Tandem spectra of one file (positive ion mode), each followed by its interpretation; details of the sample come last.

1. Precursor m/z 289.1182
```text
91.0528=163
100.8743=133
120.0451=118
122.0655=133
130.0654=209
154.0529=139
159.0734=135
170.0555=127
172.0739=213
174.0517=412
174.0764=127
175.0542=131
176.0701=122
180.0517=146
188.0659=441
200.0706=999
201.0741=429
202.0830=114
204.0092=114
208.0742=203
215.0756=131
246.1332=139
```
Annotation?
C15H17N2O4+; most likely C15H16N2O4 as [M+H]+. No structure assigned. tR 187 s.
Peak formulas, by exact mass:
  m/z 91.0528 C7H7+
  m/z 120.0451 C7H6NO+
  m/z 130.0654 C9H8N+
  m/z 172.0739 C11H10NO+
  m/z 174.0764 C7H12NO4+
  m/z 176.0701 C10H10NO2+
  m/z 200.0706 C12H10NO2+
  m/z 208.0742 C14H10NO+

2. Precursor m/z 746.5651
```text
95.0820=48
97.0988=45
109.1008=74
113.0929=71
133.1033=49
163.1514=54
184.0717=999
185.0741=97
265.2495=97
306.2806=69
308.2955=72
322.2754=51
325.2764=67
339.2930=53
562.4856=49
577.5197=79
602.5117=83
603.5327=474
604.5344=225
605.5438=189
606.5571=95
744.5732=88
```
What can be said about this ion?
The ion is C41H81NO8P+. Class: Glycerophospholipids. tR 525 s.
Peak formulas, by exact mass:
  m/z 109.1008 C8H13+
  m/z 265.2495 C18H33O+
  m/z 306.2806 C20H36NO+
  m/z 308.2955 C20H38NO+
  m/z 322.2754 C20H36NO2+
  m/z 577.5197 C37H69O4+
  m/z 602.5117 C38H68NO4+
  m/z 603.5327 C39H71O4+
  m/z 606.5571 C35H77NO4P+

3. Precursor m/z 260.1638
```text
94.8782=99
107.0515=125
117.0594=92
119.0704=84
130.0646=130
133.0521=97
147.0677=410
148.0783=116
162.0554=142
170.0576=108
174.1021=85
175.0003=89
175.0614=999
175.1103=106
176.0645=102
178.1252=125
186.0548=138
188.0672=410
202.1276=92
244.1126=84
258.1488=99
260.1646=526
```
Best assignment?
C16H22NO2+; most likely C16H21NO2 as [M+H]+. No structure assigned. Class: Quinolines and derivatives. tR 538 s.
Peak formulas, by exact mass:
  m/z 130.0646 C9H8N+
  m/z 162.0554 C9H8NO2+
  m/z 175.1103 C12H15O+
  m/z 260.1646 precursor
Structure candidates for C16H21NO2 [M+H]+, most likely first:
  2-heptyl-3-hydroxy-4(1H)-Quinolone, CCCCCCCc1nc2ccccc2c(O)c1O: 0.21
  not listed: 0.79

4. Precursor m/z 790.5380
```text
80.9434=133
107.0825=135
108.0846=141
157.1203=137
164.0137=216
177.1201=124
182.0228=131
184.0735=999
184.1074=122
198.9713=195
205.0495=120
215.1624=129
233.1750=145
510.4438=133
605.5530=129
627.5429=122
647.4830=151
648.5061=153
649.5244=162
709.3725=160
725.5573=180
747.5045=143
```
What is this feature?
Tentative composition C45H77NO8P+. Class: Glycerophospholipids. tR 671 s.
Peak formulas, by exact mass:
  m/z 205.0495 C11H9O4+
  m/z 215.1624 C12H23O3+
  m/z 233.1750 C12H25O4+
  m/z 605.5530 C39H73O4+
  m/z 648.5061 C39H71NO4P+

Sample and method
Organism listed for the study: Homo sapiens
Mass spectrometer: maXis
Preparation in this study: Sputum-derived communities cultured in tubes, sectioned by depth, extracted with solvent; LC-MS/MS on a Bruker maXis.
Material: sputum culture section
Treatment: untreated
Data set: 3D WinCF Tubes
Accession: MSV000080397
